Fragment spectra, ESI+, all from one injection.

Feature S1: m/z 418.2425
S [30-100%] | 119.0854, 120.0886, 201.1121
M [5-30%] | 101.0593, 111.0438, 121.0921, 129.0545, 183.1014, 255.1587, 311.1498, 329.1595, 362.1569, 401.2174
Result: Ion formula C20H36NO8+; adduct and structure open. Retention time: 3.5 min.
Peaks: 101.0593 C5H9O2+; 111.0438 C6H7O2+; 119.0854 C9H11+; 129.0545 C6H9O3+; 183.1014 C10H15O3+; 201.1121 C10H17O4+; 255.1587 C14H23O4+ loss of C6H13NO4; 329.1595 C16H25O7+ loss of C4H11NO; 401.2174 C20H33O8+ loss of NH3

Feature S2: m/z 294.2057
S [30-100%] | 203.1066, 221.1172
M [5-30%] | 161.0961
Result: Ion formula C17H28NO3+; adduct and structure open. Likely class: Benzene and substituted derivatives. Retention time: 5.1 min.
Peaks: 161.0961 C11H13O+ loss of C6H15NO2; 221.1172 C13H17O3+ loss of C4H11N

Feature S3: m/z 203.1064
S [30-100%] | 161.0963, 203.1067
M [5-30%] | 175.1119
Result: Ion formula C13H15O2+; adduct and structure open. Retention time: 5.2 min.
Peaks: 161.0963 C11H13O+ loss of C2H2O; 175.1119 C12H15O+ loss of CO; 203.1067 C13H15O2+ (precursor)

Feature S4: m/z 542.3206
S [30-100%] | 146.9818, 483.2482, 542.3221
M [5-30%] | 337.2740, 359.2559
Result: Ion C26H50NNaO7P+, likely [M+Na]+ of C26H50NO7P; structure open. Likely class: Glycerophospholipids. Retention time: 6.6 min.
Peaks: 146.9818 C2H5NaO4P+; 337.2740 C21H37O3+; 359.2559 C21H36NaO3+ loss of C5H14NO4P; 483.2482 C23H41NaO7P+ loss of C3H9N; 542.3221 C26H50NNaO7P+ (precursor)

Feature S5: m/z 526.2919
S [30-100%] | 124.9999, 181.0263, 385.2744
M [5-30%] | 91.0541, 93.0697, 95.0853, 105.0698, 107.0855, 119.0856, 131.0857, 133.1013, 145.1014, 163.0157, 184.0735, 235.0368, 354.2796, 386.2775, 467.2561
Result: Ion formula C27H45NO7P+; adduct and structure open. Retention time: 6.6 min.
Peaks: 91.0541 C7H7+; 93.0697 C7H9+; 95.0853 C7H11+; 105.0698 C8H9+; 107.0855 C8H11+; 119.0856 C9H11+; 124.9999 C2H6O4P+; 131.0857 C10H11+; 133.1013 C10H13+; 145.1014 C11H13+; 163.0157 C5H8O4P+; 181.0263 C5H10O5P+; 184.0735 C5H15NO4P+; 235.0368 C8H12O6P+; 354.2796 C24H36NO+ loss of C3H9O6P; 385.2744 C25H37O3+ loss of C2H8NO4P; 467.2561 C25H40O6P+ loss of C2H5NO

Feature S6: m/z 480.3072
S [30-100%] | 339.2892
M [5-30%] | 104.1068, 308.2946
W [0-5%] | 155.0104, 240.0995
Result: [M+H]+ of LPE 18:1, C23H46NO7P (rule-based lipid annotation). Retention time: 7.9 min.
Peaks: 155.0104 C3H8O5P+; 240.0995 C8H19NO5P+; 308.2946 C20H38NO+ loss of C3H9O6P; 339.2892 C21H39O3+ loss of C2H8NO4P

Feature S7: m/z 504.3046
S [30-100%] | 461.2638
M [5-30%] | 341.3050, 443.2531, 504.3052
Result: [M+Na]+ of LPE 18:0, C23H48NO7P; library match, given at the level the spectrum supports. Retention time: 9.3 min.
Peaks: 341.3050 C21H41O3+ loss of C2H7NNaO4P; 443.2531 C21H41NaO6P+ loss of C2H7NO; 461.2638 C21H43NaO7P+ loss of C2H5N; 504.3052 C23H48NNaO7P+ (precursor)

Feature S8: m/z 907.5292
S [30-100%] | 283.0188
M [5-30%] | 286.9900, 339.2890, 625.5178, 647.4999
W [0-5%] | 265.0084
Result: Ion C47H81NaO13P+, likely [M+Na]+ of C47H81O13P; structure open. Retention time: 15.4 min.
Peaks: 265.0084 C6H11NaO8P+; 283.0188 C6H13NaO9P+; 339.2890 C21H39O3+

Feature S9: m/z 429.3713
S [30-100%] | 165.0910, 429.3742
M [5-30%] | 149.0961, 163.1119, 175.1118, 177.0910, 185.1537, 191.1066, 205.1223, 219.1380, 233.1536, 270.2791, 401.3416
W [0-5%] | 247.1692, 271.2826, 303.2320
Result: Ion formula C29H49O2+; adduct and structure open. Retention time: 15.7 min.
Peaks: 149.0961 C10H13O+; 163.1119 C11H15O+; 165.0910 C10H13O2+; 175.1118 C12H15O+; 177.0910 C11H13O2+; 185.1537 C11H21O2+; 191.1066 C12H15O2+; 205.1223 C13H17O2+; 219.1380 C14H19O2+; 233.1536 C15H21O2+ loss of C14H28; 247.1692 C16H23O2+ loss of C13H26; 303.2320 C20H31O2+ loss of C9H18; 401.3416 C27H45O2+ loss of C2H4; 429.3742 C29H49O2+ (precursor)

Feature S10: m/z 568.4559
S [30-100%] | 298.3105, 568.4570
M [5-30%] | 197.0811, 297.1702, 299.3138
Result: Level 4: C33H61NO6 | [M+H]+. Retention time: 15.9 min.
Peaks: 197.0811 C10H13O4+; 297.1702 C16H25O5+; 298.3105 C19H40NO+; 568.4570 C33H62NO6+ (precursor)

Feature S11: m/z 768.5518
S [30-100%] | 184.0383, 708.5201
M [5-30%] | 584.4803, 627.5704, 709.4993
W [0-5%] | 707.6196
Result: Ion formula C43H79NO8P+; adduct and structure open. Retention time: 17.6 min.
Peaks: 184.0383 C11H6NO2+; 627.5704 C42H75O3+ loss of CH4NO5P

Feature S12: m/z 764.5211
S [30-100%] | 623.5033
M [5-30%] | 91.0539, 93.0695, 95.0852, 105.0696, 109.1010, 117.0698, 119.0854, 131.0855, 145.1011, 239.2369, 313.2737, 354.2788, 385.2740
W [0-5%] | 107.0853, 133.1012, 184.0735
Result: phosphatidylethanolamine; PE 38:6; C43H74NO8P; [M+H]+. Retention time: 18.6 min.
Peaks: 91.0539 C7H7+; 93.0695 C7H9+; 95.0852 C7H11+; 105.0696 C8H9+; 107.0853 C8H11+; 109.1010 C8H13+; 117.0698 C9H9+; 119.0854 C9H11+; 131.0855 C10H11+; 133.1012 C10H13+; 145.1011 C11H13+; 239.2369 C16H31O+; 313.2737 C19H37O3+; 354.2788 C24H36NO+; 385.2740 C25H37O3+; 623.5033 C41H67O4+ loss of C2H8NO4P

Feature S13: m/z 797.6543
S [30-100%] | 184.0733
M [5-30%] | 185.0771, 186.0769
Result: Ion formula C46H90N2O6P+; adduct and structure open. Likely class: Sphingolipids. Retention time: 21.3 min.
Peaks: 184.0733 C5H15NO4P+

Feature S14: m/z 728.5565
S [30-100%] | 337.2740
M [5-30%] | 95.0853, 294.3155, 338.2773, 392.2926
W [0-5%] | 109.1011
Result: Ion formula C41H79NO7P+; adduct and structure open. Retention time: 21.9 min.
Peaks: 95.0853 C7H11+; 109.1011 C8H13+; 294.3155 C20H40N+; 337.2740 C21H37O3+; 392.2926 C20H43NO4P+

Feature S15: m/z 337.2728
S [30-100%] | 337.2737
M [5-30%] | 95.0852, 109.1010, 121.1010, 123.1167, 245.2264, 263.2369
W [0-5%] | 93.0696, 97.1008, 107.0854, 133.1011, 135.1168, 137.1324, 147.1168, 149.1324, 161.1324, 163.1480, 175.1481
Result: Ion formula C21H37O3+; adduct and structure open. Retention time: 22.4 min.
Peaks: 93.0696 C7H9+; 95.0852 C7H11+; 97.1008 C7H13+; 107.0854 C8H11+; 109.1010 C8H13+; 121.1010 C9H13+; 123.1167 C9H15+; 133.1011 C10H13+; 135.1168 C10H15+; 137.1324 C10H17+; 147.1168 C11H15+ loss of C10H22O3; 149.1324 C11H17+ loss of C10H20O3; 161.1324 C12H17+ loss of C9H20O3; 163.1480 C12H19+ loss of C9H18O3; 175.1481 C13H19+ loss of C8H18O3; 245.2264 C18H29+ loss of C3H8O3; 263.2369 C18H31O+ loss of C3H6O2; 337.2737 C21H37O3+ (precursor)

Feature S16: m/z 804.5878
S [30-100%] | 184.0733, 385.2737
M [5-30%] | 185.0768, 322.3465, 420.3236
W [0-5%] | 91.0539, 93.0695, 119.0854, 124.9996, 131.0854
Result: Ion formula C47H83NO7P+; adduct and structure open. Retention time: 22.6 min.
Peaks: 91.0539 C7H7+; 93.0695 C7H9+; 119.0854 C9H11+; 124.9996 C2H6O4P+; 131.0854 C10H11+; 184.0733 C5H15NO4P+; 322.3465 C22H44N+; 385.2737 C25H37O3+; 420.3236 C22H47NO4P+

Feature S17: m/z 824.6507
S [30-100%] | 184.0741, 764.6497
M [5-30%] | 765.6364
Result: Level 3: PC O-40:4 | C48H90NO7P | [M+H]+. Retention time: 22.9 min.
Peaks: 184.0741 C5H15NO4P+; 765.6364 C46H88NO5P+•

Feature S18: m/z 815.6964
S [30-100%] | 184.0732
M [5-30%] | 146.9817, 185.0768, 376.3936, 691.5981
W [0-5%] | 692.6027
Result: [M+H]+ of SM 42:1;O2, C47H95N2O6P. Retention time: 23.7 min.
Peaks: 184.0732 C5H15NO4P+; 376.3936 C26H50N+; 691.5981 C40H84O6P+ loss of C7H12N2

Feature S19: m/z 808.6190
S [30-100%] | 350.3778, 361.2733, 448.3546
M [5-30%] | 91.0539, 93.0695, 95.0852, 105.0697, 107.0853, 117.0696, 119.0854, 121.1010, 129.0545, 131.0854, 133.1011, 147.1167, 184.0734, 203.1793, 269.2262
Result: Ion formula C47H87NO7P+; adduct and structure open. Likely class: Glycerophospholipids. Retention time: 23.9 min.
Peaks: 91.0539 C7H7+; 93.0695 C7H9+; 95.0852 C7H11+; 105.0697 C8H9+; 107.0853 C8H11+; 117.0696 C9H9+; 119.0854 C9H11+; 121.1010 C9H13+; 129.0545 C6H9O3+; 131.0854 C10H11+; 133.1011 C10H13+; 147.1167 C11H15+; 184.0734 C5H15NO4P+; 203.1793 C15H23+; 269.2262 C20H29+; 350.3778 C24H48N+; 361.2733 C23H37O3+; 448.3546 C24H51NO4P+

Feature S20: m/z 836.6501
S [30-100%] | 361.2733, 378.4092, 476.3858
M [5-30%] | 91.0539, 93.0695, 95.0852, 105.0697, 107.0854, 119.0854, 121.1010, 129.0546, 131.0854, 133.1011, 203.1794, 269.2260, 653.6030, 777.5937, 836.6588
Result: Ion formula C49H91NO7P+; adduct and structure open. Retention time: 24.7 min.
Peaks: 91.0539 C7H7+; 93.0695 C7H9+; 95.0852 C7H11+; 105.0697 C8H9+; 107.0854 C8H11+; 119.0854 C9H11+; 121.1010 C9H13+; 129.0546 C6H9O3+; 131.0854 C10H11+; 133.1011 C10H13+; 203.1794 C15H23+; 269.2260 C20H29+; 361.2733 C23H37O3+; 378.4092 C26H52N+; 476.3858 C26H55NO4P+; 653.6030 C48H77+ loss of CH14NO7P; 836.6588 C49H91NO7P+ (precursor)

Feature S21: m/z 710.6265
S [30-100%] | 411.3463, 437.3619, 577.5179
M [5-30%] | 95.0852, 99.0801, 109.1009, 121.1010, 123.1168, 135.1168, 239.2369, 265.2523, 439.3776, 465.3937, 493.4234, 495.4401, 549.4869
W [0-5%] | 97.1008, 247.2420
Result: [M+NH4]+ of TG 40:1, C43H80O6 (rule-based lipid annotation). Retention time: 25.2 min.
Peaks: 95.0852 C7H11+; 97.1008 C7H13+; 99.0801 C6H11O+; 109.1009 C8H13+; 121.1010 C9H13+; 123.1168 C9H15+; 135.1168 C10H15+; 239.2369 C16H31O+; 247.2420 C18H31+; 265.2523 C18H33O+; 411.3463 C25H47O4+; 437.3619 C27H49O4+; 439.3776 C27H51O4+; 465.3937 C29H53O4+; 493.4234 C31H57O4+; 495.4401 C31H59O4+; 549.4869 C35H65O4+ loss of C8H19NO2; 577.5179 C37H69O4+ loss of C6H15NO2

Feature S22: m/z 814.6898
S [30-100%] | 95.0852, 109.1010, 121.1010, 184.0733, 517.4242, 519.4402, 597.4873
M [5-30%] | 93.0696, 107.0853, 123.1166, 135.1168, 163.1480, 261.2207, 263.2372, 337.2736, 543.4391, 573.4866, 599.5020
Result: Lipid: TG 48:5 (C51H88O6, [M+NH4]+). Sum composition; the individual chains are not resolved. Retention time: 25.6 min.
Peaks: 93.0696 C7H9+; 95.0852 C7H11+; 107.0853 C8H11+; 109.1010 C8H13+; 121.1010 C9H13+; 123.1166 C9H15+; 135.1168 C10H15+; 163.1480 C12H19+; 261.2207 C18H29O+; 263.2372 C18H31O+; 337.2736 C21H37O3+; 517.4242 C33H57O4+; 519.4402 C33H59O4+; 543.4391 C35H59O4+; 573.4866 C37H65O4+; 597.4873 C39H65O4+; 599.5020 C39H67O4+

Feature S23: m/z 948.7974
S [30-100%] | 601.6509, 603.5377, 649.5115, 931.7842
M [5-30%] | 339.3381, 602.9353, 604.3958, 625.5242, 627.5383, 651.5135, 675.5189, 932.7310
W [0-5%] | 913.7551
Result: Ion formula C61H106NO6+; adduct and structure open. Retention time: 27.2 min.
Peaks: 603.5377 C42H69NO+•; 627.5383 C44H69NO+•

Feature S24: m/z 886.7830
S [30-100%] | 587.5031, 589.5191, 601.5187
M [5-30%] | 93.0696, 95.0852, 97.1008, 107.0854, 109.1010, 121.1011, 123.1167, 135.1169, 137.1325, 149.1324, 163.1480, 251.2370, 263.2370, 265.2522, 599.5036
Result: Level 3: TG 53:4 | C56H100O6 | [M+NH4]+. Retention time: 27.3 min.
Peaks: 93.0696 C7H9+; 95.0852 C7H11+; 97.1008 C7H13+; 107.0854 C8H11+; 109.1010 C8H13+; 121.1011 C9H13+; 123.1167 C9H15+; 135.1169 C10H15+; 137.1325 C10H17+; 149.1324 C11H17+; 163.1480 C12H19+; 251.2370 C17H31O+; 263.2370 C18H31O+; 265.2522 C18H33O+; 587.5031 C38H67O4+; 589.5191 C38H69O4+; 599.5036 C39H67O4+; 601.5187 C39H69O4+

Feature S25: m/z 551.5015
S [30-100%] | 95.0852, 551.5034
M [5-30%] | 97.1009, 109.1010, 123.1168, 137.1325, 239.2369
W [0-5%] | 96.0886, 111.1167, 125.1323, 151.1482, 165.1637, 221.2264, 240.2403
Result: Ion formula C35H67O4+; adduct and structure open. Likely class: Glycerolipids. Retention time: 28.0 min.
Peaks: 95.0852 C7H11+; 97.1009 C7H13+; 109.1010 C8H13+; 111.1167 C8H15+; 123.1168 C9H15+; 125.1323 C9H17+; 137.1325 C10H17+; 151.1482 C11H19+; 165.1637 C12H21+; 221.2264 C16H29+; 239.2369 C16H31O+; 551.5034 C35H67O4+ (precursor)

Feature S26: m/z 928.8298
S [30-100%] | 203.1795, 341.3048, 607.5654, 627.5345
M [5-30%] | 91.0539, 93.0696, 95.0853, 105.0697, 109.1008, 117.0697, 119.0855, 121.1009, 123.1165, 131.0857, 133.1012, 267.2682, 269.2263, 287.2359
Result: Lipid: TG 56:4 (C59H106O6, [M+NH4]+). Retention time: 28.4 min.
Peaks: 91.0539 C7H7+; 93.0696 C7H9+; 95.0853 C7H11+; 105.0697 C8H9+; 109.1008 C8H13+; 117.0697 C9H9+; 119.0855 C9H11+; 121.1009 C9H13+; 123.1165 C9H15+; 131.0857 C10H11+; 133.1012 C10H13+; 203.1795 C15H23+; 267.2682 C18H35O+; 269.2263 C20H29+; 287.2359 C20H31O+; 341.3048 C21H41O3+; 607.5654 C39H75O4+; 627.5345 C41H71O4+

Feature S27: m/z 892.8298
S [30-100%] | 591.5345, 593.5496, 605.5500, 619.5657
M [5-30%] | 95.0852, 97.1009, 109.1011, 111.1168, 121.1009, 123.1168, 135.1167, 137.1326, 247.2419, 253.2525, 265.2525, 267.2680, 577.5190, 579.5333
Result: Level 3: TG 53:1 | C56H106O6 | [M+NH4]+. Retention time: 28.8 min.
Peaks: 95.0852 C7H11+; 97.1009 C7H13+; 109.1011 C8H13+; 111.1168 C8H15+; 121.1009 C9H13+; 123.1168 C9H15+; 135.1167 C10H15+; 137.1326 C10H17+; 247.2419 C18H31+; 253.2525 C17H33O+; 265.2525 C18H33O+; 267.2680 C18H35O+; 577.5190 C37H69O4+; 579.5333 C37H71O4+; 591.5345 C38H71O4+; 593.5496 C38H73O4+; 605.5500 C39H73O4+; 619.5657 C40H75O4+

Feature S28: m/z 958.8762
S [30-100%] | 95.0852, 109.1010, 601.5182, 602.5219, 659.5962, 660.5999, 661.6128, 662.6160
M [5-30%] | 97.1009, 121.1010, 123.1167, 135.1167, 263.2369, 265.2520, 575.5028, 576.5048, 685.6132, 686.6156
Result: Level 3: TG 58:3 | C61H112O6 | [M+NH4]+. Retention time: 29.3 min.
Peaks: 95.0852 C7H11+; 97.1009 C7H13+; 109.1010 C8H13+; 121.1010 C9H13+; 123.1167 C9H15+; 135.1167 C10H15+; 263.2369 C18H31O+; 265.2520 C18H33O+; 575.5028 C37H67O4+; 601.5182 C39H69O4+; 659.5962 C43H79O4+; 661.6128 C43H81O4+; 685.6132 C45H81O4+

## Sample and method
Species: Homo sapiens
This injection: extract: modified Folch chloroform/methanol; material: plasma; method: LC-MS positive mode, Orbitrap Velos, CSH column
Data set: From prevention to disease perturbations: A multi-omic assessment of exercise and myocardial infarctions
